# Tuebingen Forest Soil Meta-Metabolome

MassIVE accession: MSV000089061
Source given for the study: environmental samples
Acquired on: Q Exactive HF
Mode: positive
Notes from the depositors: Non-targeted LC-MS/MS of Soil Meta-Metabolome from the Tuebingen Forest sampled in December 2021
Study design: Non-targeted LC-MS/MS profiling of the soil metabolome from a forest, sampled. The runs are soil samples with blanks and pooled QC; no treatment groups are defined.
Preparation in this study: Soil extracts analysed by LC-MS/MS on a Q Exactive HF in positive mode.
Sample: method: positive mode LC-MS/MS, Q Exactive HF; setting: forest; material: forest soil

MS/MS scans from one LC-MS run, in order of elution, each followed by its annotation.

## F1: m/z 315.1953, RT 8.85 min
strong (>30%): 187.112 [C13H15O+ (loss of C7H12O2)] 269.190 [C19H25O+ (loss of CH2O2)] 315.195 [precursor]
medium (5-30%): 147.080 149.096 161.096 171.080 [C12H11O+ (loss of C8H16O2)] 188.115 199.112 [C14H15O+ (loss of C6H12O2)] 213.127 [C15H17O+ (loss of C5H10O2)] 215.143 [C15H19O+ (loss of C5H8O2)] 227.143 [C16H19O+ (loss of C4H8O2)] 270.193 271.205 [C19H27O+ (loss of CO2)]
Tentative: 1,4a-dimethyl-9-oxo-7-propan-2-yl-3,4,10,10a-tetrahydro-2H-phenanthrene-1-carboxylic acid (C20H26O3, [M+H]+), CC(C)c1ccc2c(c1)C(=O)CC1C(C)(C(=O)O)CCCC21C, or a close isomer. Class: Lipids and lipid-like molecules / Prenol lipids.

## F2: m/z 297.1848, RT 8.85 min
strong (>30%): 81.070 [C6H9+] 95.086 [C7H11+] 145.101 195.117 [C15H15+ (loss of C5H10O2)] 209.132 [C16H17+ (loss of C4H8O2)] 251.179 [C19H23+ (loss of CH2O2)] 253.194 255.137 297.185 [precursor]
medium (5-30%): 107.086 [C8H11+ (loss of C12H14O2)] 131.086 155.085 [C12H11+ (loss of C8H14O2)] 157.101 [C12H13+ (loss of C8H12O2)] 211.148 [C16H19+ (loss of C4H6O2)]
Composition C20H25O2+; not identified further. Estimated probability 1.00.

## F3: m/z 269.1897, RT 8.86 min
strong (>30%): 95.086 [C7H11+ (loss of C12H14O)] 147.081 171.080 [C12H11O+ (loss of C7H14)] 211.148 [C16H19+ (loss of C3H6O)] 213.127 [C15H17O+ (loss of C4H8)] 225.164 [C17H21+ (loss of C2H4O)] 269.189 [precursor]
medium (5-30%): 81.070 [C6H9+ (loss of C13H16O)] 85.065 [C5H9O+ (loss of C14H16)] 131.086 169.101 [C13H13+ (loss of C6H12O)] 183.117 [C14H15+ (loss of C5H10O)] 227.143 [C16H19O+ (loss of C3H6)] 254.167 [C18H22O+•]
Composition C19H25O+; not identified further. Estimated probability 1.00.

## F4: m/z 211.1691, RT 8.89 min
strong (>30%): 71.050 [C4H7O+ (loss of C9H16O)] 105.070 [C8H9+ (loss of C5H14O2)] 107.086 [C8H11+ (loss of C5H12O2)]
medium (5-30%): 79.055 [C6H7+ (loss of C7H16O2)] 81.070 [C6H9+ (loss of C7H14O2)] 93.070 [C7H9+ (loss of C6H14O2)] 95.086 [C7H11+ (loss of C6H12O2)] 98.985 119.086 125.096 [C8H13O+ (loss of C5H10O)] 133.101 135.117 [C10H15+ (loss of C3H8O2)] 175.148 [C13H19+ (loss of 2 H2O)] 193.159 [C13H21O+ (loss of H2O)]
Composition C13H23O2+; not identified further. Estimated probability 1.00.

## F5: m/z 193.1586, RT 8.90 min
strong (>30%): 105.070 [C8H9+ (loss of C5H12O)] 107.086 [C8H11+ (loss of C5H10O)] 135.117 [C10H15+ (loss of C3H6O)]
medium (5-30%): 71.050 [C4H7O+ (loss of C9H14)] 81.070 [C6H9+ (loss of C7H12O)] 93.070 [C7H9+ (loss of C6H12O)] 95.086 [C7H11+ (loss of C6H10O)] 119.086 [C9H11+ (loss of C4H10O)] 133.101 141.970 147.117 [C11H15+ (loss of C2H6O)] 170.973 175.148 [C13H19+ (loss of H2O)] 193.158 [precursor]
Composition C13H21O+; not identified further. Estimated probability 1.00.

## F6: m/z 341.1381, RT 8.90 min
strong (>30%): 137.060 [C8H9O2+]
medium (5-30%): 74.097 81.070 [C6H9+] 107.086 [C8H11+] 147.044 [C9H7O2+ (loss of C11H14O3)] 151.039 [C8H7O3+ (loss of C12H14O2)] 175.075 [C11H11O2+ (loss of C9H10O3)] 187.076 [C12H11O2+ (loss of C8H10O3)] 189.091 [C12H13O2+ (loss of C8H8O3)] 263.106 291.102 [C19H15O3+ (loss of CH6O2)] 297.148 323.126 341.137 [precursor]
Composition C20H21O5+; not identified further. Estimated probability 1.00.
Ranked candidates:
pinoresinol, COc1cc(C2OCC3C(c4ccc(O)c(OC)c4)OCC23)ccc1O as [M+H-H2O]+, p=23%
COc1cc(C2OCC3C(c4ccc5c(c4)CO5)OCC23)ccc1O as [M+H]+, p=3%
something else, p=74%

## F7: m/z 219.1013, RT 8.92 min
strong (>30%): 105.070 [C8H9+ (loss of C5H6O3)] 107.086 [C8H11+ (loss of C5H4O3)] 119.086 [C9H11+ (loss of C4H4O3)] 131.086 133.101 145.101 159.081 [C11H11O+ (loss of C2H4O2)] 159.117 173.132 174.068 [C11H10O2+•] 175.148 189.091 [C12H13O2+ (loss of CH2O)] 201.091 [C13H13O2+ (loss of H2O)] 219.101 [precursor]
Composition C13H15O3+; not identified further. Estimated probability 0.98.

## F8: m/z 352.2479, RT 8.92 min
strong (>30%): 93.070 [C7H9+] 133.101 151.112 [C10H15O+]
medium (5-30%): 74.097 81.070 [C6H9+] 95.086 [C7H11+] 107.086 [C8H11+] 109.101 [C8H13+] 123.117 [C9H15+] 137.060 [C8H9O2+] 151.039 [C8H7O3+] 167.107 [C10H15O2+ (loss of C10H19NO2)] 169.122 [C10H17O2+ (loss of C10H17NO2)] 229.049
Composition C20H34NO4+; not identified further. Estimated probability 0.99.

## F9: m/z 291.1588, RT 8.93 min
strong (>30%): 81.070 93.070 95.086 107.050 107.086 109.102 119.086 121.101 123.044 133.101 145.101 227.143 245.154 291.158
No annotation.

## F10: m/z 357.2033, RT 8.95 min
strong (>30%): 137.060 [C8H9O2+] 191.104 [C10H16NaO2+ (loss of C10H14O2)]
medium (5-30%): 55.055 [C4H7+] 74.097 81.070 [C6H9+] 107.086 [C8H11+] 138.063 151.039 [C8H7O3+] 175.075 [C11H11O2+ (loss of C9H19NaO2)] 192.108 241.068 327.122 357.205 [precursor]
weak (<5%): 95.086 [C7H11+]
C20H30NaO4+; most likely C20H30O4 as [M+Na]+. No structure assigned. Estimated probability 0.92.

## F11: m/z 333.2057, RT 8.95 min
strong (>30%): 269.190 [C19H25O+ (loss of CH2O2 + H2O)] 315.195 333.206 [precursor]
medium (5-30%): 59.050 [C3H7O+] 95.086 [C7H11+] 121.101 161.096 [C11H13O+ (loss of C9H16O3)] 211.148 [C16H19+ (loss of C4H10O4)] 241.195 [C18H25+ (loss of C2H4O4)] 251.179 [C19H23+ (loss of CH6O4)] 254.166 [C18H22O+•] 270.193 287.200 316.198
C20H29O4+; most likely C20H28O4 as [M+H]+. No structure assigned. Class: Prenol lipids. Estimated probability 0.98.
Ranked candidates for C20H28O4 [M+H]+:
CC(C)(O)c1cc(O)c2c(c1)CCC1C(C)(C(=O)O)CCCC21C, p=8%
CC(C)(O)c1ccc2c(c1)C(O)CC1C(C)(C(=O)O)CCCC21C, p=8%
C=C1C(=O)C23CCC4C(C)(C(=O)O)CCCC4(C)C2CCC1(O)C3, p=3%
something else, p=81%

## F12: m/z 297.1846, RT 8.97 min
strong (>30%): 57.071 [C4H9+] 95.086 [C7H11+] 145.101 195.117 [C15H15+ (loss of C5H10O2)] 209.132 [C16H17+ (loss of C4H8O2)] 251.179 [C19H23+ (loss of CH2O2)] 253.194 297.184 [precursor]
medium (5-30%): 69.071 [C5H9+] 81.070 [C6H9+] 93.070 [C7H9+] 107.086 [C8H11+ (loss of C12H14O2)] 109.101 [C8H13+ (loss of C12H12O2)] 131.086
Composition C20H25O2+; not identified further. Estimated probability 1.00.
Ranked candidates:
CC(C)(O)c1ccc2c(c1)C(O)CC1C(C)(C(=O)O)CCCC21C as [M+H-2H2O]+, p=15%
CC1=C(C(=O)O)CCC2(C)c3ccc(C(C)(C)O)cc3CCC12 as [M+H-H2O]+, p=5%
something else, p=80%

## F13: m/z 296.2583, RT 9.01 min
strong (>30%): 107.086 [C8H11+ (loss of C10H23NO2)] 121.101 145.101 253.195
medium (5-30%): 69.071 [C5H9+] 79.055 [C6H7+] 81.070 [C6H9+] 93.070 [C7H9+] 95.086 [C7H11+] 109.101 [C8H13+ (loss of C10H21NO2)] 133.101 147.117 [C11H15+ (loss of C7H19NO2)] 197.132 251.179
Composition C18H34NO2+; not identified further. Estimated probability 1.00.

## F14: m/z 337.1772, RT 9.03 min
strong (>30%): 337.177 [precursor]
weak (<5%): 67.055 [C5H7+] 69.070 [C5H9+] 74.097 81.070 [C6H9+] 91.055 [C7H7+] 93.070 [C7H9+] 95.086 [C7H11+] 107.049 [C7H7O+] 107.086 [C8H11+] 109.102 [C8H13+] 119.086 [C9H11+] 121.101 137.060 [C8H9O2+]
C20H26NaO3+; most likely C20H26O3 as [M+Na]+. No structure assigned. Estimated probability 0.95.

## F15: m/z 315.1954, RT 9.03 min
strong (>30%): 171.080 [C12H11O+ (loss of C8H16O2)] 187.112 [C13H15O+ (loss of C7H12O2)] 227.143 [C16H19O+ (loss of C4H8O2)] 269.190 [C19H25O+ (loss of CH2O2)] 287.200 [C19H27O2+ (loss of CO)] 315.195 [precursor]
medium (5-30%): 147.080 149.096 161.096 [C11H13O+ (loss of C9H14O2)] 175.112 [C12H15O+ (loss of C8H12O2)] 213.127 [C15H17O+ (loss of C5H10O2)] 241.195 [C18H25+ (loss of C2H2O3)] 270.193 288.204
C20H27O3+; most likely C20H26O3 as [M+H]+. No structure assigned. Class: Prenol lipids. Estimated probability 0.91.

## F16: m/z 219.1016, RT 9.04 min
strong (>30%): 105.070 [C8H9+ (loss of C5H6O3)] 107.086 [C8H11+ (loss of C5H4O3)] 119.086 [C9H11+ (loss of C4H4O3)] 131.086 133.101 145.101 159.117 161.096 [C11H13O+ (loss of C2H2O2)] 161.132 173.132 174.068 [C11H10O2+•] 189.091 [C12H13O2+ (loss of CH2O)] 201.091 [C13H13O2+ (loss of H2O)] 219.101 [precursor]
Composition C13H15O3+; not identified further. Estimated probability 0.99.

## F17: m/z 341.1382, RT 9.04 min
strong (>30%): 137.060 [C8H9O2+]
medium (5-30%): 74.097 81.070 [C6H9+] 93.070 [C7H9+] 95.086 [C7H11+] 107.086 [C8H11+] 151.039 [C8H7O3+ (loss of C12H14O2)] 175.076 [C11H11O2+ (loss of C9H10O3)] 187.076 [C12H11O2+ (loss of C8H10O3)] 189.091 [C12H13O2+ (loss of C8H8O3)] 263.107 [C18H15O2+ (loss of C2H6O3)] 291.101 323.127 341.138 [precursor]
Composition C20H21O5+; not identified further. Estimated probability 1.00.
Ranked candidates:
pinoresinol, COc1cc(C2OCC3C(c4ccc(O)c(OC)c4)OCC23)ccc1O as [M+H-H2O]+, p=23%
COc1cc(C2OCC3C(c4ccc5c(c4)CO5)OCC23)ccc1O as [M+H]+, p=3%
something else, p=74%

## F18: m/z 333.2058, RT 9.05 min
strong (>30%): 269.190 [C19H25O+ (loss of CH2O2 + H2O)] 287.200 315.195 333.206 [precursor]
medium (5-30%): 81.070 [C6H9+] 95.086 [C7H11+] 107.086 [C8H11+] 121.101 161.096 [C11H13O+ (loss of C9H16O3)] 211.148 [C16H19+ (loss of C4H10O4)] 231.138 [C15H19O2+ (loss of C5H10O2)] 251.179 [C19H23+ (loss of CH6O4)] 270.193 316.199
C20H29O4+; most likely C20H28O4 as [M+H]+. No structure assigned. Estimated probability 0.92.

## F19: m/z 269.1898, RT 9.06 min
strong (>30%): 81.070 [C6H9+ (loss of C13H16O)] 95.086 [C7H11+ (loss of C12H14O)] 109.101 [C8H13+ (loss of C11H12O)] 147.080 149.096 171.080 [C12H11O+ (loss of C7H14)] 175.112 [C12H15O+ (loss of C7H10)] 213.127 [C15H17O+ (loss of C4H8)] 227.143 [C16H19O+ (loss of C3H6)] 269.190 [precursor]
medium (5-30%): 69.071 [C5H9+] 187.112 [C13H15O+ (loss of C6H10)] 199.112 [C14H15O+ (loss of C5H10)] 225.163 [C17H21+ (loss of C2H4O)]
Composition C19H25O+; not identified further. Estimated probability 1.00.

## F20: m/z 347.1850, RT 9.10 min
strong (>30%): 74.097 81.070 [C6H9+] 93.070 [C7H9+] 95.086 [C7H11+] 107.086 [C8H11+] 121.101 133.101 201.091 [C13H13O2+ (loss of C7H14O3)] 283.168 285.185 [C19H25O2+ (loss of CH2O3)] 301.180 [C19H25O3+ (loss of CH2O2)] 329.174 [C20H25O4+ (loss of H2O)] 331.191 347.185 [precursor]
Composition C20H27O5+; not identified further. Estimated probability 1.00.

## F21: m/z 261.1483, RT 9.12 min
strong (>30%): 215.143 [C15H19O+ (loss of CH2O2)] 261.149 [precursor]
medium (5-30%): 81.070 [C6H9+ (loss of C10H12O3)] 93.070 [C7H9+ (loss of C9H12O3)] 95.086 [C7H11+ (loss of C9H10O3)] 105.070 [C8H9+ (loss of C8H12O3)] 107.086 [C8H11+ (loss of C8H10O3)] 119.086 [C9H11+ (loss of C7H10O3)] 121.101 131.086 145.102 171.117 [C13H15+ (loss of C3H6O3)] 173.132 [C13H17+ (loss of C3H4O3)] 217.158 [C15H21O+ (loss of CO2)]
Composition C16H21O3+; not identified further. Estimated probability 1.00.

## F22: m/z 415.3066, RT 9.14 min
strong (>30%): 74.097 [C4H12N+] 81.070 [C6H9+] 83.086 [C6H11+] 93.070 [C7H9+] 95.086 [C7H11+] 120.056 [C6H6N3+] 139.076 [C8H11O2+] 234.185 [C15H24NO+ (loss of C9H15N3O)]
medium (5-30%): 67.055 [C5H7+] 69.070 [C5H9+] 107.086 [C8H11+] 111.081 [C7H11O+] 121.101 156.102 [C8H14NO2+]
Formula C24H38N4O2 ([M+H]+), rings plus double bonds: 8. No structure assigned.

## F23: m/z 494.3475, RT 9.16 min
strong (>30%): 74.097
medium (5-30%): 57.071 [C4H9+] 81.071 [C6H9+] 93.070 [C7H9+] 95.086 [C7H11+] 107.086 [C8H11+] 109.101 [C8H13+] 121.101 133.101 137.060 [C8H9O2+] 149.096 269.189 315.195
weak (<5%): 119.085 [C9H11+]
Composition C28H48NO6+; not identified further. Estimated probability 0.98.

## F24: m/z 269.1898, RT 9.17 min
strong (>30%): 147.080 269.189 [precursor]
medium (5-30%): 69.070 [C5H9+] 81.070 [C6H9+ (loss of C13H16O)] 93.070 [C7H9+ (loss of C12H16O)] 95.086 [C7H11+ (loss of C12H14O)] 107.086 [C8H11+ (loss of C11H14O)] 109.102 [C8H13+ (loss of C11H12O)] 133.101 171.080 [C12H11O+ (loss of C7H14)] 185.132 [C14H17+ (loss of C5H8O)] 209.133 [C16H17+ (loss of C3H8O)] 213.127 [C15H17O+ (loss of C4H8)] 227.143 [C16H19O+ (loss of C3H6)]
Composition C19H25O+; not identified further. Estimated probability 1.00.

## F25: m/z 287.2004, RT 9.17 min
strong (>30%): 95.086 [C7H11+ (loss of C12H16O2)] 123.081 133.101 147.080 227.143 [C16H19O+ (loss of C3H8O)] 269.190 287.200 [precursor]
medium (5-30%): 81.070 [C6H9+] 143.085 [C11H11+ (loss of C8H16O2)] 147.117 [C11H15+ (loss of C8H12O2)] 149.096 199.148 [C15H19+ (loss of C4H8O2)] 213.127 [C15H17O+ (loss of C4H10O)] 259.205 [C18H27O+ (loss of CO)]
Composition C19H27O2+; not identified further. Estimated probability 1.00.

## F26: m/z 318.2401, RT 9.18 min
strong (>30%): 69.071 [C5H9+] 81.070 [C6H9+] 93.070 [C7H9+] 95.086 [C7H11+] 105.070 [C8H9+] 107.086 [C8H11+] 109.102 [C8H13+] 119.086 [C9H11+ (loss of C9H22NNaO2)] 121.101 133.101 149.096 159.117 300.203 318.241 [precursor]
Composition C18H33NNaO2+; not identified further. Another ion of the same compound would help confirm this. Estimated probability 0.98.

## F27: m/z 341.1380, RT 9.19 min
strong (>30%): 137.060 [C8H9O2+]
medium (5-30%): 74.097 81.070 [C6H9+] 95.086 [C7H11+] 109.101 [C8H13+] 151.039 [C8H7O3+ (loss of C12H14O2)] 175.075 [C11H11O2+ (loss of C9H10O3)] 187.076 [C12H11O2+ (loss of C8H10O3)] 189.091 [C12H13O2+ (loss of C8H8O3)] 217.210 263.107 [C18H15O2+ (loss of C2H6O3)] 279.100 291.101 341.137 [precursor]
Composition C20H21O5+; not identified further. Estimated probability 1.00.
Ranked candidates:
pinoresinol, COc1cc(C2OCC3C(c4ccc(O)c(OC)c4)OCC23)ccc1O as [M+H-H2O]+, p=23%
COc1cc(C2OCC3C(c4ccc5c(c4)CO5)OCC23)ccc1O as [M+H]+, p=3%
something else, p=74%

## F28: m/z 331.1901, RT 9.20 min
strong (>30%): 331.190 [precursor]
medium (5-30%): 71.050 [C4H7O+] 215.143 [C15H19O+ (loss of C5H8O3)] 261.148 [C16H21O3+ (loss of C4H6O)]
weak (<5%): 107.086 [C8H11+] 159.080 [C11H11O+ (loss of C9H16O3)] 197.132 [C15H17+ (loss of C5H10O4)] 213.127 [C15H17O+ (loss of C5H10O3)] 216.146 231.138 [C15H19O2+ (loss of C5H8O2)] 267.174 269.189 285.185 315.195
C20H27O4+; most likely C20H26O4 as [M+H]+. No structure assigned. Estimated probability 0.92.

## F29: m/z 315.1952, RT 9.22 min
strong (>30%): 187.112 [C13H15O+ (loss of C7H12O2)] 315.195 [precursor]
medium (5-30%): 131.086 147.080 161.096 171.080 [C12H11O+ (loss of C8H16O2)] 188.115 199.112 [C14H15O+ (loss of C6H12O2)] 213.127 [C15H17O+ (loss of C5H10O2)] 227.143 [C16H19O+ (loss of C4H8O2)] 269.190 [C19H25O+ (loss of CH2O2)]
weak (<5%): 145.065 [C10H9O+ (loss of C10H18O2)] 209.133 [C16H17+ (loss of C4H10O3)] 251.179 [C19H23+ (loss of CH2O2 + H2O)]
Level 2: 1,4a-dimethyl-9-oxo-7-propan-2-yl-3,4,10,10a-tetrahydro-2H-phenanthrene-1-carboxylic acid | C20H26O3 | [M+H]+ | CC(C)c1ccc2c(c1)C(=O)CC1C(C)(C(=O)O)CCCC21C. Class: Prenol lipids. Possibly an in-source product of F23.

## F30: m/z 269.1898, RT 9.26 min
strong (>30%): 81.070 [C6H9+ (loss of C13H16O)] 95.086 [C7H11+ (loss of C12H14O)] 209.133 [C16H17+ (loss of C3H8O)] 227.143 [C16H19O+ (loss of C3H6)] 269.189 [precursor]
medium (5-30%): 57.071 [C4H9+] 69.070 [C5H9+] 109.101 [C8H13+ (loss of C11H12O)] 131.086 147.081 171.080 [C12H11O+ (loss of C7H14)] 171.117 [C13H15+ (loss of C6H10O)] 213.128 [C15H17O+ (loss of C4H8)] 225.163 [C17H21+ (loss of C2H4O)]
Composition C19H25O+; not identified further. Possibly formed in the source. Estimated probability 1.00.
